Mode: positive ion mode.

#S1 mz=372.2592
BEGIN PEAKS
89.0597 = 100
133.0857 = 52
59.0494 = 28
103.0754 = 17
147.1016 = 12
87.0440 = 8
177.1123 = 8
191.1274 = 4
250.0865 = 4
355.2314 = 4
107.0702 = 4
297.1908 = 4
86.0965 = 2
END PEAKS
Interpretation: C16H38NO8+; most likely C16H34O8 as [M+NH4]+. No structure assigned. RT 2.6 min.
Ranked candidates for C16H34O8 [M+NH4]+: COCCOCCOCCOCCOCCOCCOCCOC: 0.08; CC(O)COC(C)COCCOCCOCCOCCOCCO (in silico): 0.06; OCCCOCCOCCOCCOCCOCCOCCCO: 0.04; something else: 0.82
Annotated peaks: 59.0494 C3H7O+; 87.0440 C4H7O2+; 89.0597 C4H9O2+; 103.0754 C5H11O2+; 133.0857 C6H13O3+; 147.1016 C7H15O3+; 177.1123 C8H17O4+; 191.1274 C9H19O4+

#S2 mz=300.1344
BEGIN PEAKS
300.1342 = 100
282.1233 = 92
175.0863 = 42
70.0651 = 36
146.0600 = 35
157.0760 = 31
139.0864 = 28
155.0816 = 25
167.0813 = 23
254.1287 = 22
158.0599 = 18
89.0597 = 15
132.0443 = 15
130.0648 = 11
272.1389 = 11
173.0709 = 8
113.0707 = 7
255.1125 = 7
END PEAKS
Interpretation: The ion is C16H18N3O3+. Likely class: Indoles and derivatives. RT 2.7 min.
Annotated peaks: 70.0651 C4H8N+; 113.0707 C5H9N2O+; 130.0648 C9H8N+; 132.0443 C8H6NO+; 139.0864 C7H11N2O+; 146.0600 C9H8NO+; 155.0816 C7H11N2O2+; 157.0760 C10H9N2+; 158.0599 C10H8NO+; 167.0813 C8H11N2O2+; 173.0709 C10H9N2O+; 175.0863 C10H11N2O+; 254.1287 C15H16N3O+ (CH2O2 lost); 255.1125 C15H15N2O2+ (CH3NO lost); 272.1389 C15H18N3O2+ (CO lost); 282.1233 C16H16N3O2+ (H2O lost); 300.1342 C16H18N3O3+ (precursor)

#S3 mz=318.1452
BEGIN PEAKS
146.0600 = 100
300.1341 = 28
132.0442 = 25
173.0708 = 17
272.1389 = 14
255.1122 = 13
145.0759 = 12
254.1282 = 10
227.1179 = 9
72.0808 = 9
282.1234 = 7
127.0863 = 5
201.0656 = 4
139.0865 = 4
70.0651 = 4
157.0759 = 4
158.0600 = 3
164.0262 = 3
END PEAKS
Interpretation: C16H20N3O4+; most likely C16H19N3O4 as [M+H]+. No structure assigned. RT 2.7 min.
Annotated peaks: 72.0808 C4H10N+; 127.0863 C6H11N2O+; 132.0442 C8H6NO+; 139.0865 C7H11N2O+; 145.0759 C9H9N2+; 146.0600 C9H8NO+; 173.0708 C10H9N2O+; 201.0656 C11H9N2O2+; 227.1179 C14H15N2O+ (C2H5NO3 lost); 254.1282 C15H16N3O+ (CH2O2 + H2O lost); 255.1122 C15H15N2O2+ (CH5NO2 lost); 272.1389 C15H18N3O2+ (CH2O2 lost); 282.1234 C16H16N3O2+ (2 H2O lost); 300.1341 C16H18N3O3+ (H2O lost)

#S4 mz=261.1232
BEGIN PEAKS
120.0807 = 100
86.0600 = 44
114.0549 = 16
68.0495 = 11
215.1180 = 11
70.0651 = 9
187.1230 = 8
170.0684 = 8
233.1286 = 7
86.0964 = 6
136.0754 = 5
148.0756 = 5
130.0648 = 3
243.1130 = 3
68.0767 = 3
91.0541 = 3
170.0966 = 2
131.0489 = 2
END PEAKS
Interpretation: Unassigned. RT 2.7 min.

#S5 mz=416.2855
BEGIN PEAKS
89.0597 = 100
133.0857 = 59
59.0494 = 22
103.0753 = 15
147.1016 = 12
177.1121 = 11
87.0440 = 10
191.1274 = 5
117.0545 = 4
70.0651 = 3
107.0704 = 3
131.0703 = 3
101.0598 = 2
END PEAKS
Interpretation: C18H42NO9+; most likely C18H38O9 as [M+NH4]+. No structure assigned. RT 2.7 min.
Ranked candidates for C18H38O9 [M+NH4]+: CC(O)COC(C)COCCOCCOCCOCCOCCOCCO (in silico): 0.13; COCCOCCOCCOCCOCCOCCOCCOCCCO: 0.05; COCCOCCOCCOCCOCCOCCOCCOCCOC: 0.05; CC(CO)OCC(C)OCCOCCOCCOCCOCCOCCO (in silico): 0.03; something else: 0.74
Annotated peaks: 59.0494 C3H7O+; 87.0440 C4H7O2+; 89.0597 C4H9O2+; 103.0753 C5H11O2+; 133.0857 C6H13O3+; 147.1016 C7H15O3+; 177.1121 C8H17O4+; 191.1274 C9H19O4+

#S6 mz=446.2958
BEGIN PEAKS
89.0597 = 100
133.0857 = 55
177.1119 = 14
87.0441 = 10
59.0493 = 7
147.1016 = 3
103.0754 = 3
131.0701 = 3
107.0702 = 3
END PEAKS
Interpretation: C19H44NO10+; most likely C19H40O10 as [M+NH4]+. No structure assigned. RT 2.7 min.
Ranked candidates for C19H40O10 [M+NH4]+: CC(O)COCCOCCOCCOCCOCCOCCOCCOCCO: 0.27; CC(CO)OCCOCCOCCOCCOCCOCCOCCOCCO (in silico): 0.09; nonaethylene glycol monomethyl ether, COCCOCCOCCOCCOCCOCCOCCOCCOCCO: 0.07; OCCCOCCOCCOCCOCCOCCOCCOCCOCCO (in silico): 0.04; something else: 0.53
Annotated peaks: 59.0493 C3H7O+; 87.0441 C4H7O2+; 89.0597 C4H9O2+; 133.0857 C6H13O3+; 177.1119 C8H17O4+

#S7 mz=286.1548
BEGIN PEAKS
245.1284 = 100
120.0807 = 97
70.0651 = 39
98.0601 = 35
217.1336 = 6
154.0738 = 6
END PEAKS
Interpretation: Tentative composition C16H20N3O2+. RT 2.7 min.
Annotated peaks: 70.0651 C4H8N+; 98.0601 C5H8NO+; 120.0807 C8H10N+; 217.1336 C13H17N2O+ (C3H3NO lost); 245.1284 C14H17N2O2+ (C2H3N lost)

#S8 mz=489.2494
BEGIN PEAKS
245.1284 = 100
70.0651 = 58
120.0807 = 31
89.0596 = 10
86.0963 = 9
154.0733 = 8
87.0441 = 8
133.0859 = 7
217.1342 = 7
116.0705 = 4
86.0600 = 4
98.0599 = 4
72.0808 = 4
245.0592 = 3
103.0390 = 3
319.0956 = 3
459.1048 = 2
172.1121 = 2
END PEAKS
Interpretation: The ion is C28H33N4O4+. RT 2.7 min.
Annotated peaks: 70.0651 C4H8N+; 86.0600 C4H8NO+; 86.0963 C5H12N+; 87.0441 C4H7O2+; 98.0599 C5H8NO+; 116.0705 C5H10NO2+; 120.0807 C8H10N+; 217.1342 C13H17N2O+; 245.1284 C14H17N2O2+

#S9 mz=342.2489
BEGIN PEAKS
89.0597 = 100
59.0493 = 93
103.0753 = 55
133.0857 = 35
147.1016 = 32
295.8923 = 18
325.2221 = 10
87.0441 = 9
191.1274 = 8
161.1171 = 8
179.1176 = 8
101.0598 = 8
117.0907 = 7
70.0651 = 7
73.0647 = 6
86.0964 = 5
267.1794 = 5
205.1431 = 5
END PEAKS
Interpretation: C15H36NO7+; most likely C15H32O7 as [M+NH4]+. No structure assigned. RT 2.7 min.
Ranked candidates for C15H32O7 [M+NH4]+: CCOCCOCCOCCOCCOCCOCCOC: 0.11; COCCOCCCOCCOCCOCCOCCOC (in silico): 0.08; OCCCOCCCOCCCOCCOCCOCCO (in silico): 0.03; something else: 0.78
Annotated peaks: 59.0493 C3H7O+; 73.0647 C4H9O+; 87.0441 C4H7O2+; 89.0597 C4H9O2+; 101.0598 C5H9O2+; 103.0753 C5H11O2+; 117.0907 C6H13O2+; 133.0857 C6H13O3+; 147.1016 C7H15O3+; 161.1171 C8H17O3+; 267.1794 C12H27O6+ (C3H9NO lost); 325.2221 C15H33O7+ (NH3 lost)

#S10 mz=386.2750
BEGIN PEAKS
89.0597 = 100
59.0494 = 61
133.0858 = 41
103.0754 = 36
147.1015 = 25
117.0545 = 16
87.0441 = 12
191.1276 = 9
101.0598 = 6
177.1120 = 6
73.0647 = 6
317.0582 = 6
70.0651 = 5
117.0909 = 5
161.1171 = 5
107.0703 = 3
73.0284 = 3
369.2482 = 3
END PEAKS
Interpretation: C17H40NO8+; most likely C17H36O8 as [M+NH4]+. No structure assigned. RT 2.7 min.
Annotated peaks: 59.0494 C3H7O+; 73.0647 C4H9O+; 87.0441 C4H7O2+; 89.0597 C4H9O2+; 101.0598 C5H9O2+; 103.0754 C5H11O2+; 117.0545 C5H9O3+; 117.0909 C6H13O2+; 133.0858 C6H13O3+; 147.1015 C7H15O3+; 161.1171 C8H17O3+; 177.1120 C8H17O4+; 191.1276 C9H19O4+

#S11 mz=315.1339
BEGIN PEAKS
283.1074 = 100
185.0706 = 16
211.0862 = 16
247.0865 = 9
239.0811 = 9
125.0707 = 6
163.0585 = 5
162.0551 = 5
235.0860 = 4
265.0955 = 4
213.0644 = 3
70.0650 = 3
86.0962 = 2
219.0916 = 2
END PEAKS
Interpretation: C17H19N2O4+; most likely C17H18N2O4 as [M+H]+. No structure assigned. RT 2.7 min.
Ranked candidates for C17H18N2O4 [M+H]+: COC(CC(=O)c1nccc2c1[nH]c1ccccc12)C(O)CO (in silico): 0.18; something else: 0.82
Annotated peaks: 125.0707 C6H9N2O+; 162.0551 C9H8NO2+; 185.0706 C11H9N2O+; 211.0862 C13H11N2O+; 235.0860 C15H11N2O+ (C2H8O3 lost); 239.0811 C14H11N2O2+ (C3H8O2 lost); 247.0865 C16H11N2O+ (CH8O3 lost); 283.1074 C16H15N2O3+ (CH4O lost)

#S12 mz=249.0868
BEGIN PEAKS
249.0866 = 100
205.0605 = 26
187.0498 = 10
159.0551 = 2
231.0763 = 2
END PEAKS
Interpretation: C12H13N2O4+; most likely C12H12N2O4 as [M+H]+. No structure assigned. RT 2.7 min.
Ranked candidates for C12H12N2O4 [M+H]+: Cc1ccc2c(=O)c(C(=O)O)cn(CCO)c2n1: 0.18; Cc1ccc2c(=O)c(C(=O)O)cn(C(C)O)c2n1 (in silico): 0.12; O=C(OCCO)c1cc(=O)n(-c2ccccc2)[nH]1 (in silico): 0.03; something else: 0.67
Annotated peaks: 159.0551 C9H7N2O+ (C3H6O3 lost); 187.0498 C10H7N2O2+ (C2H6O2 lost); 205.0605 C10H9N2O3+ (C2H4O lost); 231.0763 C12H11N2O3+ (H2O lost); 249.0866 C12H13N2O4+ (precursor)

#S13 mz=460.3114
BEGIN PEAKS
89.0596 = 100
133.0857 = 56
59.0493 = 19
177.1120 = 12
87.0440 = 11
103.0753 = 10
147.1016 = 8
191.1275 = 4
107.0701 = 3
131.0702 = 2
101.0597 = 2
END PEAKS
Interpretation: C20H46NO10+; most likely C20H42O10 as [M+NH4]+. No structure assigned. RT 2.7 min.
Ranked candidates for C20H42O10 [M+NH4]+: CC(O)COC(C)COCCOCCOCCOCCOCCOCCOCCO (in silico): 0.09; CC(CO)OCC(C)OCCOCCOCCOCCOCCOCCOCCO (in silico): 0.06; something else: 0.85
Annotated peaks: 59.0493 C3H7O+; 87.0440 C4H7O2+; 89.0596 C4H9O2+; 103.0753 C5H11O2+; 133.0857 C6H13O3+; 147.1016 C7H15O3+; 177.1120 C8H17O4+

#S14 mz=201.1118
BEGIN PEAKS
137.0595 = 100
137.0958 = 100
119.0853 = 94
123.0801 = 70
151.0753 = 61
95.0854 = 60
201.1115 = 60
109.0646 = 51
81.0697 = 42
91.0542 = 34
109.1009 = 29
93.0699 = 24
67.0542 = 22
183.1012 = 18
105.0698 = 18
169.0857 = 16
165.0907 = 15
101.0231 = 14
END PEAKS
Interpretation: C10H17O4+; most likely C10H16O4 as [M+H]+. No structure assigned. RT 2.8 min.
Annotated peaks: 67.0542 C5H7+; 81.0697 C6H9+; 91.0542 C7H7+; 93.0699 C7H9+; 95.0854 C7H11+; 101.0231 C4H5O3+; 105.0698 C8H9+ (C2H8O4 lost); 109.0646 C7H9O+ (C3H8O3 lost); 109.1009 C8H13+ (C2H4O4 lost); 119.0853 C9H11+ (CH6O4 lost); 123.0801 C8H11O+ (C2H6O3 lost); 137.0595 C8H9O2+ (C2H8O2 lost); 137.0958 C9H13O+ (CH2O2 + H2O lost); 151.0753 C9H11O2+ (CH6O2 lost); 165.0907 C10H13O2+ (2 H2O lost); 169.0857 C9H13O3+ (CH4O lost); 183.1012 C10H15O3+ (H2O lost); 201.1115 C10H17O4+ (precursor)

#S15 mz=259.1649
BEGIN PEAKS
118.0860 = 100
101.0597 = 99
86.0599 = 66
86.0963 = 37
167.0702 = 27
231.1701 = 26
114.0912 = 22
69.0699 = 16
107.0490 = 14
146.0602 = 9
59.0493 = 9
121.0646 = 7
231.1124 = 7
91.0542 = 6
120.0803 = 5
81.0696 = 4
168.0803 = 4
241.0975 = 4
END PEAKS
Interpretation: C12H23N2O4+; most likely C12H22N2O4 as [M+H]+. No structure assigned. RT 2.8 min.
Annotated peaks: 59.0493 C3H7O+; 69.0699 C5H9+; 81.0696 C6H9+; 86.0599 C4H8NO+; 86.0963 C5H12N+; 91.0542 C7H7+; 101.0597 C5H9O2+; 107.0490 C7H7O+; 114.0912 C6H12NO+; 118.0860 C5H12NO2+; 120.0803 C8H10N+; 121.0646 C8H9O+; 146.0602 C9H8NO+; 167.0702 C9H11O3+ (C3H12N2O lost); 231.1701 C11H23N2O3+ (CO lost)

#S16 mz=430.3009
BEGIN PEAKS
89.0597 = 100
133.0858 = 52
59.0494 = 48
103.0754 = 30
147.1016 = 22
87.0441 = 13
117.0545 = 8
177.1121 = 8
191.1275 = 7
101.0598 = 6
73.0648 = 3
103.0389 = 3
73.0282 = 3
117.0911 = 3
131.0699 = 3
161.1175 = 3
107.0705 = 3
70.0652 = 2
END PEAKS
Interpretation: C19H44NO9+; most likely C19H40O9 as [M+NH4]+. No structure assigned. Likely class: Organooxygen compounds. RT 2.8 min.
Annotated peaks: 59.0494 C3H7O+; 87.0441 C4H7O2+; 89.0597 C4H9O2+; 101.0598 C5H9O2+; 103.0754 C5H11O2+; 117.0545 C5H9O3+; 133.0858 C6H13O3+; 147.1016 C7H15O3+; 177.1121 C8H17O4+; 191.1275 C9H19O4+

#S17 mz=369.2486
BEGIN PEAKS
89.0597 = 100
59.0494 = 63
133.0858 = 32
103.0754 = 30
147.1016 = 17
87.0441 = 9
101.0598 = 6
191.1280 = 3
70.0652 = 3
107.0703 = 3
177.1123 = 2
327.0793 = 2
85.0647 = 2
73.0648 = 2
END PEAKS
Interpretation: C17H37O8+; most likely C17H36O8 as [M+H]+. No structure assigned. Likely class: Organooxygen compounds. RT 2.8 min.
Annotated peaks: 59.0494 C3H7O+; 87.0441 C4H7O2+; 89.0597 C4H9O2+; 101.0598 C5H9O2+; 103.0754 C5H11O2+; 133.0858 C6H13O3+; 147.1016 C7H15O3+

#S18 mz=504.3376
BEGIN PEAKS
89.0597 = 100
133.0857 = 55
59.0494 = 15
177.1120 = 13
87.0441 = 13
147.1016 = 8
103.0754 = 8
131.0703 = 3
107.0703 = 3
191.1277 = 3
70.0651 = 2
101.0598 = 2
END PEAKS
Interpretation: C22H50NO11+; most likely C22H46O11 as [M+NH4]+. No structure assigned. Likely class: Organooxygen compounds. RT 2.8 min.
Ranked candidates for C22H46O11 [M+NH4]+: CC(O)COC(C)COCCOCCOCCOCCOCCOCCOCCOCCO (in silico): 0.08; COCCOCCOCCOCCOCCOCCOCCOCCOCCOCCOC: 0.08; COCCOCCOCCOCCOCCOCCOCCOCCOCCOCCCO: 0.03; something else: 0.81
Annotated peaks: 59.0494 C3H7O+; 87.0441 C4H7O2+; 89.0597 C4H9O2+; 103.0754 C5H11O2+; 133.0857 C6H13O3+; 147.1016 C7H15O3+; 177.1120 C8H17O4+

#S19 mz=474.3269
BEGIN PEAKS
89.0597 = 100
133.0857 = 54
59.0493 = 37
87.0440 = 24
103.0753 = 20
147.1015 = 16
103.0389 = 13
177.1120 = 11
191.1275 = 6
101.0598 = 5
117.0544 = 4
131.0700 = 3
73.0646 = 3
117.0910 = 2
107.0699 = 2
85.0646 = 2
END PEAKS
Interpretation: C21H48NO10+; most likely C21H44O10 as [M+NH4]+. No structure assigned. RT 2.8 min.
Ranked candidates for C21H44O10 [M+NH4]+: CCOCCOCCOCCOCCOCCOCCOCCOCCOCCOC: 0.12; something else: 0.88
Annotated peaks: 59.0493 C3H7O+; 87.0440 C4H7O2+; 89.0597 C4H9O2+; 101.0598 C5H9O2+; 103.0389 C4H7O3+; 103.0753 C5H11O2+; 117.0544 C5H9O3+; 133.0857 C6H13O3+; 147.1015 C7H15O3+; 177.1120 C8H17O4+; 191.1275 C9H19O4+

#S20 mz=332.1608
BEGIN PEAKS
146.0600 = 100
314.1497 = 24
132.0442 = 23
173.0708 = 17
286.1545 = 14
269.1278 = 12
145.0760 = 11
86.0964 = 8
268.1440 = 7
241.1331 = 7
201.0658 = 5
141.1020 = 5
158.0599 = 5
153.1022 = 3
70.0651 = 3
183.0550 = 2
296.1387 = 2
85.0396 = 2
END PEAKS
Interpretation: C17H22N3O4+; most likely C17H21N3O4 as [M+H]+. No structure assigned. RT 2.8 min.
Ranked candidates for C17H21N3O4 [M+H]+: CC(C)CC1NC(=O)C2CC3(O)c4ccccc4NC3ON2C1=O (in silico): 0.06; CC(C)CC1NC(=O)C2(O)CC3(O)c4ccccc4NC3N2C1=O (in silico): 0.05; something else: 0.89
Annotated peaks: 86.0964 C5H12N+; 132.0442 C8H6NO+; 141.1020 C7H13N2O+; 145.0760 C9H9N2+; 146.0600 C9H8NO+; 158.0599 C10H8NO+; 173.0708 C10H9N2O+; 201.0658 C11H9N2O2+; 241.1331 C15H17N2O+ (C2H5NO3 lost); 268.1440 C16H18N3O+ (CH2O2 + H2O lost); 269.1278 C16H17N2O2+ (CH5NO2 lost); 286.1545 C16H20N3O2+ (CH2O2 lost); 314.1497 C17H20N3O3+ (H2O lost)

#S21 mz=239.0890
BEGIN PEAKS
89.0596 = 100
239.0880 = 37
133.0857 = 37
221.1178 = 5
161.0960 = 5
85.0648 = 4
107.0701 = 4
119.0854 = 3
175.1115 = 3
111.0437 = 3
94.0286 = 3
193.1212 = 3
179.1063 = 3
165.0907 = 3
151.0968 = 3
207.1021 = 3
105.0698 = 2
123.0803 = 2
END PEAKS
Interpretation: C10H16NaO5+; most likely C10H16O5 as [M+Na]+. No structure assigned. RT 2.8 min.
Annotated peaks: 89.0596 C4H9O2+; 133.0857 C6H13O3+; 239.0880 C10H16NaO5+ (precursor)

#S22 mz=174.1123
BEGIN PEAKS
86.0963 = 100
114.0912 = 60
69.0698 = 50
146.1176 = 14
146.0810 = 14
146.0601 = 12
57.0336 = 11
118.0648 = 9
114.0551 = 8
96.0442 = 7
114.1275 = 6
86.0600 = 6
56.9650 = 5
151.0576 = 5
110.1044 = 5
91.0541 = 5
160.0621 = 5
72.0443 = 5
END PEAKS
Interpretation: C8H16NO3+; most likely C8H15NO3 as [M+H]+. No structure assigned. Likely class: Carboxylic acids and derivatives. RT 2.8 min.
Annotated peaks: 57.0336 C3H5O+; 69.0698 C5H9+; 72.0443 C3H6NO+; 86.0600 C4H8NO+ (C4H8O2 lost); 86.0963 C5H12N+ (C3H4O3 lost); 91.0541 C7H7+ (CH9NO3 lost); 96.0442 C5H6NO+ (C3H10O2 lost); 114.0551 C5H8NO2+ (C3H8O lost); 114.0912 C6H12NO+ (C2H4O2 lost); 146.0810 C6H12NO3+ (C2H4 lost); 146.1176 C7H16NO2+ (CO lost)

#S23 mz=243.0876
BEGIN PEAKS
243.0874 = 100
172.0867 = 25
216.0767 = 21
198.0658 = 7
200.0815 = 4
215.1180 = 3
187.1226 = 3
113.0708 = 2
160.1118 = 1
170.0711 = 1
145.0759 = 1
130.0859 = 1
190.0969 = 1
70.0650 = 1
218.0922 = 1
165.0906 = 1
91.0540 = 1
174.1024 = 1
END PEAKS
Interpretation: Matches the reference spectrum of lumichrome. Formula C12H10N4O2, ion [M+H]+, structure Cc1cc2nc3[nH]c(=O)[nH]c(=O)c3nc2cc1C. RT 2.8 min.
Annotated peaks: 145.0759 C9H9N2+ (C3H2N2O2 lost); 170.0711 C10H8N3+ (C2H3NO2 lost); 172.0867 C10H10N3+ (C2HNO2 lost); 198.0658 C11H8N3O+ (CH3NO lost); 200.0815 C11H10N3O+ (HNCO lost); 216.0767 C11H10N3O2+ (HCN lost); 243.0874 C12H11N4O2+ (precursor)

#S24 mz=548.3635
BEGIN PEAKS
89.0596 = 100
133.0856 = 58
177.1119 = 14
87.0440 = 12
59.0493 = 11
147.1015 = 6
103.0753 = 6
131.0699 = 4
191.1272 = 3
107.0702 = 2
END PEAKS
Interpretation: C24H54NO12+; most likely C24H50O12 as [M+NH4]+. No structure assigned. RT 2.8 min.
Ranked candidates for C24H50O12 [M+NH4]+: CCOCCOCCOCCOCCOCCOCCOCCOCCOCCOCCOCCO (in silico): 0.13; something else: 0.87
Annotated peaks: 59.0493 C3H7O+; 87.0440 C4H7O2+; 89.0596 C4H9O2+; 103.0753 C5H11O2+; 133.0856 C6H13O3+; 147.1015 C7H15O3+; 177.1119 C8H17O4+

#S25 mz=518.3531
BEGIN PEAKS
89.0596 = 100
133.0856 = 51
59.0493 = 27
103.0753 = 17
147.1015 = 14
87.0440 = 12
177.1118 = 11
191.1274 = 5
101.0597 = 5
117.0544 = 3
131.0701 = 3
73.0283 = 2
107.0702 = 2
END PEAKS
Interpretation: C23H52NO11+; most likely C23H48O11 as [M+NH4]+. No structure assigned. RT 2.8 min.
Annotated peaks: 59.0493 C3H7O+; 87.0440 C4H7O2+; 89.0596 C4H9O2+; 101.0597 C5H9O2+; 103.0753 C5H11O2+; 133.0856 C6H13O3+; 147.1015 C7H15O3+; 177.1118 C8H17O4+; 191.1274 C9H19O4+

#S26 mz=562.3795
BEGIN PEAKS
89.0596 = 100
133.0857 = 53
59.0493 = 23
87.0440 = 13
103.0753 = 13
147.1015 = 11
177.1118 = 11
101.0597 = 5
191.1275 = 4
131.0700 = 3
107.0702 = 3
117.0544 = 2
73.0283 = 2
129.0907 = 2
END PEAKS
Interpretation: C25H56NO12+; most likely C25H52O12 as [M+NH4]+. No structure assigned. Likely class: Organooxygen compounds. RT 2.8 min.
Ranked candidates for C25H52O12 [M+NH4]+: CC(C)OCCOCCOCCOCCOCCOCCOCCOCCOCCOCCOCCO: 0.06; CCOCCOCCOCCOCCOCCOCCOCCOCCOCCOCCOCCOC: 0.05; CC(COCCOCCOCCOCCOCCO)OCC(C)OCC(C)OCCOCCOCCO (in silico): 0.04; something else: 0.85
Annotated peaks: 59.0493 C3H7O+; 87.0440 C4H7O2+; 89.0596 C4H9O2+; 101.0597 C5H9O2+; 103.0753 C5H11O2+; 133.0857 C6H13O3+; 147.1015 C7H15O3+; 177.1118 C8H17O4+

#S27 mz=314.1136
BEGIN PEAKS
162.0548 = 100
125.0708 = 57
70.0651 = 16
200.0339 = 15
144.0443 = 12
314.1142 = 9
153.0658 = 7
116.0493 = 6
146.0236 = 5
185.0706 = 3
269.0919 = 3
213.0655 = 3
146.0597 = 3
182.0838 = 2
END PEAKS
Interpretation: C16H16N3O4+; most likely C16H15N3O4 as [M+H]+. No structure assigned. RT 2.9 min.
Annotated peaks: 70.0651 C4H8N+; 116.0493 C8H6N+; 125.0708 C6H9N2O+; 144.0443 C9H6NO+; 153.0658 C7H9N2O2+; 162.0548 C9H8NO2+; 200.0339 C11H6NO3+; 314.1142 C16H16N3O4+ (precursor)

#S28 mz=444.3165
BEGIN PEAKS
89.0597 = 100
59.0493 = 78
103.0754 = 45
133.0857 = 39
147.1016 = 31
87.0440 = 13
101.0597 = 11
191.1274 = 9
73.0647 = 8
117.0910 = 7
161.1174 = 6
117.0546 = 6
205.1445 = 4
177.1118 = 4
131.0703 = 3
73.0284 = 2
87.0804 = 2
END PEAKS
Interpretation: C20H46NO9+; most likely C20H42O9 as [M+NH4]+. No structure assigned. RT 2.9 min.
Annotated peaks: 59.0493 C3H7O+; 73.0647 C4H9O+; 87.0440 C4H7O2+; 89.0597 C4H9O2+; 101.0597 C5H9O2+; 103.0754 C5H11O2+; 117.0546 C5H9O3+; 117.0910 C6H13O2+; 133.0857 C6H13O3+; 147.1016 C7H15O3+; 161.1174 C8H17O3+; 191.1274 C9H19O4+

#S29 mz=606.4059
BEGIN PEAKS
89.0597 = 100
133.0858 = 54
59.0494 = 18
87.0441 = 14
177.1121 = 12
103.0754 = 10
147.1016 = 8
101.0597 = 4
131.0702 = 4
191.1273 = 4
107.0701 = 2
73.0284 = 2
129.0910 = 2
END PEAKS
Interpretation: C27H60NO13+; most likely C27H56O13 as [M+NH4]+. No structure assigned. RT 2.9 min.
Annotated peaks: 59.0494 C3H7O+; 87.0441 C4H7O2+; 89.0597 C4H9O2+; 101.0597 C5H9O2+; 103.0754 C5H11O2+; 133.0858 C6H13O3+; 147.1016 C7H15O3+; 177.1121 C8H17O4+

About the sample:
Source given for the study: community of bacterial strains
MS platform: Q Exactive Plus
Setting: sponge outer cup
Medium: marine broth
Material: bacterial culture ethyl acetate extract
Method: Q Exactive Plus, C18, positive mode
Extract: ethyl acetate
Study: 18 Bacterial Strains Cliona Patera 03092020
